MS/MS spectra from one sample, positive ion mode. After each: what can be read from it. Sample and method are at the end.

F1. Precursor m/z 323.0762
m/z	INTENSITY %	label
54.9419	2
68.9974	11	C3HO2+
133.0645	3
139.0392	100	C7H7O3+
147.0441	3
161.0600	6	C10H9O2+
163.0388	21	C9H7O3+
174.0972	3
189.0549	15	C11H9O3+
213.0540	3
217.0499	42	C12H9O4+
219.0662	11	C12H11O4+
241.0496	3
245.0450	24	C13H9O5+ (loss of C2H6O3)
259.0606	3
263.0553	85	C13H11O6+ (loss of C2H4O2)
269.0446	3
277.0723	6
287.0553	14	C15H11O6+ (loss of 2 H2O)
305.0662	34	C15H13O7+ (loss of H2O)
323.0747	11	C15H15O8+ (precursor)
-> Ion C15H15O8+, likely [M+H]+ of C15H14O8; structure open. Confidence 0.99. Retention time: 381 s.
Structure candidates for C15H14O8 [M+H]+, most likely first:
O=C(O)CC1OC(=O)C=C1C1Oc2cc(O)cc(O)c2CC1O: 21%
O=C(O)CC12OC(=O)CC1OC1Cc3c(O)cc(O)cc3OC12: 10%
O=C1C=C(C2Oc3cc(O)cc(O)c3CC2O)CC(C(=O)O)O1: 4%
none of these: 65%

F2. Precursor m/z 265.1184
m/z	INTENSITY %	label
103.0543	2
112.0758	12	C6H10NO+
118.0654	5	C8H8N+
131.0497	4	C9H7O+
136.0396	6	C7H6NO2+
146.0601	9	C9H8NO+
164.0343	6	C8H6NO3+
174.0553	20	C10H8NO2+ (loss of C3H9NO2)
176.0346	2
190.0508	2
192.0658	9	C10H10NO3+ (loss of C3H7NO)
202.0505	13	C11H8NO3+ (loss of C2H9NO)
220.0607	100	C11H10NO4+ (loss of C2H7N)
265.1189	12	C13H17N2O4+ (precursor)
-> Ion C13H17N2O4+, likely [M+H]+ of C13H16N2O4; structure open. Confidence 0.97. Retention time: 347 s.

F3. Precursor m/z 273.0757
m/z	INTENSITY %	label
117.8626	6
123.0442	100	C7H7O2+
163.0391	8	C9H7O3+
227.0231	32
273.0760	45	C15H13O5+ (precursor)
-> The ion is C15H13O5+. Confidence 0.94. Retention time: 477 s.

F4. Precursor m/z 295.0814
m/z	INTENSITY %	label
69.0339	5	C4H5O+
85.0288	6	C4H5O2+
91.0009	5
95.0493	7	C6H7O+
114.0917	5
118.9073	5
123.0445	23	C7H7O2+
139.0390	98	C7H7O3+
151.0387	8	C8H7O3+
163.0392	53	C9H7O3+
165.0553	11	C9H9O3+
168.9207	5
179.0702	21	C10H11O3+
189.0554	7	C11H9O3+
207.0664	44	C11H11O4+ (loss of C3H4O3)
218.8569	6
233.0805	22	C13H13O4+ (loss of CH2O3)
277.0712	100	C14H13O6+ (loss of H2O)
295.0823	69	C14H15O7+ (precursor)
-> Ion C14H15O7+, likely [M+H]+ of C14H14O7; structure open. Confidence 0.92. Retention time: 410 s.

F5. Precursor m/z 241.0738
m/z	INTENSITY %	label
113.0153	2
118.0652	14	C8H8N+
119.0731	30	C8H9N+•
137.0155	4	C8H6Cl+
141.0104	4	C7H6ClO+
154.0419	100	C8H9ClN+ (loss of C3H5NO2)
183.0209	5	C9H8ClO2+ (loss of C2H6N2)
200.0475	67	C9H11ClNO2+ (loss of C2H3N)
-> The ion is C11H14ClN2O2+. Confidence 0.99. Retention time: 405 s.

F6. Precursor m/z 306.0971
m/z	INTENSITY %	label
63.0902	2
78.9703	2
104.0797	2
122.0601	5	C7H8NO+
138.0551	48	C7H8NO2+
139.0390	32	C7H7O3+
162.0552	3	C9H8NO2+
163.0390	5	C9H7O3+
168.0657	26	C8H10NO3+
180.0671	3
235.2561	2
306.0971	100	C15H16NO6+ (precursor)
-> Ion C15H16NO6+, likely [M+H]+ of C15H15NO6; structure open. Confidence 0.97. Retention time: 283 s.
Structure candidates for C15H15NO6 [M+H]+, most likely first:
Nc1c(O)cc(C2Oc3cc(O)cc(O)c3CC2O)cc1O: 15%
Nc1cc(C2Oc3cc(O)cc(O)c3CC2O)cc(O)c1O (in silico): 4%
none of these: 81%

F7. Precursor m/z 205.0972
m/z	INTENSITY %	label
82.9879	2
115.0547	4	C9H7+ (loss of C2H6N2O2)
118.0652	29	C8H8N+ (loss of C3H5NO2)
132.0814	4	C9H10N+ (loss of C2H3NO2)
143.0734	3
144.0812	13	C10H10N+ (loss of CH3NO2)
146.0603	43	C9H8NO+ (loss of C2H5NO)
159.0915	4	C10H11N2+ (loss of CH2O2)
160.8355	2
175.8503	2
188.0708	100	C11H10NO2+ (loss of NH3)
-> [M+H]+ of Tryptophan (C11H12N2O2); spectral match. NC(Cc1c[nH]c2ccccc12)C(=O)O Alternative with the same formula: O=C(O)CNCc1c[nH]c2ccccc12. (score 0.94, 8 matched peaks). Retention time: 345 s.

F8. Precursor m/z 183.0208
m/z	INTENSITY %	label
53.0391	4	C4H5+
56.9427	8
72.9373	6
77.0386	6	C6H5+
90.9479	3
91.0543	6	C7H7+ (loss of C2HClO2)
95.0493	18	C6H7O+ (loss of C3HClO)
97.9689	4
102.0466	14	C8H6+•
103.0544	5	C8H7+ (loss of CHClO2)
105.0448	14
113.0154	40	C6H6Cl+ (loss of C3H2O2)
113.9639	30
127.0310	5	C7H8Cl+ (loss of C2O2)
129.0447	5
131.9746	8
137.0155	100	C8H6Cl+ (loss of CH2O2)
141.0104	84	C7H6ClO+ (loss of C2H2O)
141.9587	7
155.0261	7	C8H8ClO+ (loss of CO)
159.9694	7
165.0104	24	C9H6ClO+ (loss of H2O)
183.0210	4	C9H8ClO2+ (precursor)
-> Ion C9H8ClO2+, likely [M+H]+ of C9H7ClO2; structure open. Confidence 0.70. Retention time: 404 s.
Structure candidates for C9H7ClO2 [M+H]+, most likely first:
4-(2-chlorophenyl)oxetan-2-one, O=C1CC(c2ccccc2Cl)O1: 7%
O=C1CC(c2ccc(Cl)cc2)O1 (in silico): 6%
none of these: 87%

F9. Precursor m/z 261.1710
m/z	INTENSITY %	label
62.9016	2
72.0810	7	C4H10N+
93.9328	1
103.0542	18	C8H7+
114.1027	9	C5H12N3+
131.0493	56	C9H7O+
134.1543	2
169.0201	2
201.1381	2
202.1213	2
213.0053	2
244.1451	14	C14H18N3O+ (loss of NH3)
261.1713	100	C14H21N4O+ (precursor)
-> Ion C14H21N4O+, likely [M+H]+ of C14H20N4O; structure open. Confidence 0.99. Retention time: 478 s.
Structure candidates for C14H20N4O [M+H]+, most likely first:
N-[4-(diaminomethylideneamino)butyl]-3-phenylprop-2-enamide, N=C(N)NCCCCNC(=O)C=Cc1ccccc1 (in silico): 23%
none of these: 77%

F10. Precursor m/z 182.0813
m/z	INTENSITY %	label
65.0388	2
92.0495	3	C6H6N+ (loss of C3H6O3)
108.0445	3	C6H6NO+ (loss of C3H6O2)
110.0602	17	C6H8NO+ (loss of C3H4O2)
111.0441	4	C6H7O2+ (loss of C3H5NO)
121.0651	2
136.0396	11	C7H6NO2+ (loss of C2H6O)
153.0423	72	C7H7NO3+•
154.0500	30	C7H8NO3+ (loss of C2H4)
176.9811	4
182.0815	100	C9H12NO3+ (precursor)
-> Ion C9H12NO3+, likely [M+H]+ of C9H11NO3; structure open. Confidence 0.99. Retention time: 298 s.

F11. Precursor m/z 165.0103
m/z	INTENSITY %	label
102.0466	25	C8H6+•
129.0451	10
137.0154	100	C8H6Cl+ (loss of CO)
141.9777	3
165.0102	6	C9H6ClO+ (precursor)
-> The ion is C9H6ClO+. Confidence 1.00. Retention time: 405 s.

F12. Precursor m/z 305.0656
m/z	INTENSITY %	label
53.0027	2
65.0388	4	C5H5+
121.0286	2	C7H5O2+
123.0442	5	C7H7O2+
133.0287	11	C8H5O2+
139.0392	100	C7H7O3+
151.0392	7	C8H7O3+
179.0342	10	C9H7O4+
305.0658	23	C15H13O7+ (precursor)
-> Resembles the [M+H]+ spectrum of teadenol A (C=C1C=C(C(=O)O)OC2Cc3c(O)cc(O)cc3OC12, m/z 277.0707); the precursor differs by +CO. That gives C15H12O7 ([M+H]+). The scaffold is a hypothesis. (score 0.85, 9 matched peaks). Retention time: 316 s.

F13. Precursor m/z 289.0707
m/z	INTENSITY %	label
109.8846	6
123.0443	100	C7H7O2+
139.0390	12	C7H7O3+
163.0392	23	C9H7O3+
252.0791	7
289.0717	24	C15H13O6+ (precursor)
-> The ion is C15H13O6+. Confidence 0.99. Retention time: 477 s.

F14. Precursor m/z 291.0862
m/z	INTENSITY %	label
67.0546	2	C5H7+
95.0493	4	C6H7O+
111.0441	5	C6H7O2+
119.0493	6	C8H7O+
123.0442	60	C7H7O2+
139.0392	100	C7H7O3+
147.0442	19	C9H7O2+
161.0600	6	C10H9O2+
165.0547	20	C9H9O3+
273.0748	2
291.0863	25	C15H15O6+ (precursor)
-> [M+H]+, C15H14O6, Oc1cc(O)c2c(c1)OC(c1ccc(O)c(O)c1)C(O)C2, epicatechin [level 2] Ambiguous: 3`,4,4`,5,7-Pentahydroxyflavan (Oc1cc(O)c2c(c1)OC(c1ccc(O)c(O)c1)CC2O) fits too. Retention time: 397 s.

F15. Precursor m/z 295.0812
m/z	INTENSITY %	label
68.9974	12	C3HO2+
72.0811	5
81.0662	5
93.0702	6	C7H9+
95.0495	11	C6H7O+
95.0860	8	C7H11+
97.0649	7	C6H9O+
111.0078	13	C5H3O3+
123.0440	25	C7H7O2+
137.0602	7	C8H9O2+
139.0391	73	C7H7O3+
151.0393	29	C8H7O3+
163.0390	69	C9H7O3+
165.0548	41	C9H9O3+
177.0555	37	C10H9O3+
179.0701	7	C10H11O3+
181.8094	5
189.0545	5	C11H9O3+
190.0616	6
205.0862	100	C12H13O3+ (loss of C2H2O4)
207.0653	60	C11H11O4+ (loss of C3H4O3)
233.0808	22	C13H13O4+ (loss of CH2O3)
249.0752	11	C13H13O5+ (loss of CH2O2)
259.0606	9	C14H11O5+ (loss of 2 H2O)
273.2271	6
277.0711	54	C14H13O6+ (loss of H2O)
295.0818	25	C14H15O7+ (precursor)
-> The ion is C14H15O7+. Confidence 0.98. Retention time: 332 s.

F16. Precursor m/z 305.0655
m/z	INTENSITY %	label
132.8352	5
133.0285	21	C8H5O2+
139.0392	100	C7H7O3+
144.0261	5
150.1468	5
151.0390	8	C8H7O3+
179.0333	7	C9H7O4+
208.2468	5
225.2608	6
305.0663	31	C15H13O7+ (precursor)
-> Ion C15H13O7+, likely [M+H]+ of C15H12O7; structure open. Confidence 0.95. Retention time: 361 s.
Structure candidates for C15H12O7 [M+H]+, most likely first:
5,7-dihydroxy-2-(3,4,5-trihydroxyphenyl)-4H-chromen-3-one, O=C1Cc2c(O)cc(O)cc2OC1c1cc(O)c(O)c(O)c1 (in silico): 17%
O=C(O)C=CC1=CC(=O)OC2Cc3c(O)cc(O)cc3OC12: 8%
2-(3,4,5-trihydroxyphenyl)-2H-chromene-3,6,8-triol, OC1=Cc2cc(O)cc(O)c2OC1c1cc(O)c(O)c(O)c1: 3%
none of these: 72%

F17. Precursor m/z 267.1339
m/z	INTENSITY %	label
72.0445	17	C3H6NO+
114.0915	100	C6H12NO+
204.0661	8	C11H10NO3+ (loss of C2H9NO)
249.1235	13	C13H17N2O3+ (loss of H2O)
267.1343	14	C13H19N2O4+ (precursor)
-> Ion C13H19N2O4+, likely [M+H]+ of C13H18N2O4; structure open. Confidence 1.00. Retention time: 346 s.

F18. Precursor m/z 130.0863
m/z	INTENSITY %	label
57.0339	11	C3H5O+ (loss of C3H7NO)
68.9525	6
77.9989	3
84.0446	9	C4H6NO+ (loss of C2H6O)
85.0286	100	C4H5O2+ (loss of C2H7N)
87.0042	15
88.0756	5	C4H10NO+ (loss of C2H2O)
88.9528	6
96.0096	3
97.0077	13
102.0221	3
106.9632	3
107.0009	3
112.0759	5	C6H10NO+ (loss of H2O)
113.9638	4
120.0234	3
130.0865	75	C6H12NO2+ (precursor)
-> The ion is C6H12NO2+. Confidence 1.00. Retention time: 272 s.

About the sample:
Organism or sample type: Camellia sinensis
Acquired on: Thermo Q-Exactive Focus
Preparation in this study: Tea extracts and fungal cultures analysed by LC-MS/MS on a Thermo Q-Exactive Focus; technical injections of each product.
Factory: Hunan Baishaxi Tea Factory Co. Ltd
Material: dark tea leaves
Treatment: Fuzhuan brick tea
Time: 2 years storage
Study: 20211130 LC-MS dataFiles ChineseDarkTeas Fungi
Keywords: Chinese dark teas, fungi
Accession: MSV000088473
